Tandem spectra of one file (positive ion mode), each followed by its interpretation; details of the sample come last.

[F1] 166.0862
0-5% | 84.9604 105.0452
5-20% | 91.0548 [C7H7+ benzyl/tropylium] 93.0695 [C7H9+ from *Cc1ccccc1] 104.0585 121.0835
20-100% | 103.0542 [C8H7+] 120.0810 [C8H10N+ phenylalanine immonium]
ID: Putatively Phenylalanine (C9H11NO2, [M+H]+): OC(=O)C(N)Cc1ccccc1. Belongs to Carboxylic acids and derivatives. Retention 33 s.

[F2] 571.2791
0-5% | 202.0581
5-20% | 201.0547 [C12H9O3+] 287.1470
20-100% | 286.1435 [C17H20NO3+]
ID: The ion is C34H39N2O6+. Likely class: Benzodioxoles. Estimated probability 1.00. Retention 364 s.

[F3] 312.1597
5-20% | 112.0760 [C6H10NO+] 142.0731 170.0689 228.0764
20-100% | 131.0488 [C9H7O+] 141.0696 [C11H9+] 169.0645 [C12H9O+] 197.0584 199.0755 [C13H11O2+] 227.0707 [C14H11O3+]
ID: The ion is C19H22NO3+. Likely class: Benzodioxoles. Estimated probability 1.00. Retention 393 s.

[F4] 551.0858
5-20% | 162.0558 215.0162 [C6H8NaO7+] 287.0391 [C11H11O9+] 341.0484 [C12H14NaO10+] 359.0577 [C12H16NaO11+] 371.0599 461.0898 [C16H22NaO14+] 533.0724
20-100% | 377.0709 [C14H17O12+] 551.0862 [C18H24NaO18+ precursor]
ID: Ion C18H24NaO18+, likely [M+Na]+ of C18H24O18; structure open. Estimated probability 0.95. Retention 25 s.
Structure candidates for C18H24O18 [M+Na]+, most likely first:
  O=C(O)CC(O)(CC(=O)OCC1OC(O)C(OC(=O)CC(O)(CC(=O)O)C(=O)O)C(O)C1O)C(=O)O (in silico), p=0.08
  O=C(O)CC(O)(CC(=O)OCC1OC(OC(CC(=O)O)(CC(=O)O)C(=O)O)C(O)C(O)C1O)C(=O)O (in silico), p=0.06
  O=CC(OC(=O)CC(CC(=O)O)(OC(=O)CC(O)(CC(=O)O)C(=O)O)C(=O)O)C(O)C(O)C(O)CO, p=0.04
  not listed, p=0.82

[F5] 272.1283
0-5% | 136.0456
5-20% | 159.0439 [C10H7O2+] 173.0586 202.0566 272.1269 [C16H18NO3+ precursor]
20-100% | 115.0544 [C9H7+] 135.0439 [C8H7O2+] 143.0484 [C10H7O+] 171.0443 [C11H7O2+] 201.0545 [C12H9O3+ from *C(=O)C=CC=Cc1ccc2c(c1)OCO2]
ID: Piperyline, C16H17NO3, [M+H]+, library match (level 2). SMILES O=C(C=CC=Cc1ccc2c(c1)OCO2)N1CCCC1. Compound class: Benzodioxoles. Retention 336 s.

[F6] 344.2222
5-20% | 112.0763 [C6H10NO+ from *C(=O)N1CCCCC1] 136.0468 154.1231 [C9H16NO+ from *CCCC(=O)N1CCCCC1] 222.1812
20-100% | 135.0440 [C8H7O2+] 344.2212 [C21H30NO3+ precursor]
ID: C21H29NO3, seen as [M+H]+. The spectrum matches Piperolein B, C(=Cc1ccc2c(c1)OCO2)CCCCCCC(=O)N1CCCCC1 (MSI level 2). Compound class: Organoheterocyclic compounds / Benzodioxoles. Retention 442 s.

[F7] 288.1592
5-20% | 136.0470
20-100% | 135.0437 [C8H7O2+ methylenedioxybenzyl or methoxybenzoyl] 138.0913 [C8H12NO+ from *C=CC(=O)N1CCCCC1] 288.1594 [C17H22NO3+ precursor]
ID: Neutral formula C17H21NO3 ([M+H]+); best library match Piperanine, SMILES O=C(C=CCCc1ccc2c(c1)OCO2)N1CCCCC1. (Organoheterocyclic compounds > Benzodioxoles). Retention 356 s.

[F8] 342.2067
5-20% | 112.0767 [C6H10NO+ from *C(=O)N1CCCCC1] 131.0487 [C9H7O+] 136.0468 138.0917 [C8H12NO+ from *C=CC(=O)N1CCCCC1] 161.0612 199.1116 [C14H15O+] 220.1677 229.1217 [C15H17O2+ from *C=CCCCCC=Cc1ccc2c(c1)OCO2]
20-100% | 135.0435 [C8H7O2+] 342.2065 [C21H28NO3+ precursor]
ID: Pipernonaline, C21H27NO3, [M+H]+, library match (level 2). SMILES O=C(C=CCCCCC=Cc1ccc2c(c1)OCO2)N1CCCCC1. (Organoheterocyclic compounds / Benzodioxoles). Retention 430 s.

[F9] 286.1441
0-5% | 151.0992
5-20% | 115.0543 [C9H7+] 159.0440 [C10H7O2+] 171.0438 [C11H7O2+] 173.0601 [C11H9O2+ from *C=CC=Cc1ccc2c(c1)OCO2] 202.0585 286.1433 [C17H20NO3+ precursor]
20-100% | 135.0438 [C8H7O2+] 143.0488 [C10H7O+] 201.0547 [C12H9O3+ from *C(=O)C=CC=Cc1ccc2c(c1)OCO2]
ID: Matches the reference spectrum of Piperine. Formula C17H19NO3, ion [M+H]+, structure O=C(C=CC=Cc1ccc2c(c1)OCO2)N1CCCCC1. Belongs to Alkaloids and derivatives. Retention 361 s.

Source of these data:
Source given for the study: food metagenome
Mass spectrometer: maXis
Method: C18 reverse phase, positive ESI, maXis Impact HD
Material: food
Extract: ethanol-water
Project: GFOP - Food - Plate1-26;28
Tags: Food, Global FoodOmics, GFOP, Beverage
MassIVE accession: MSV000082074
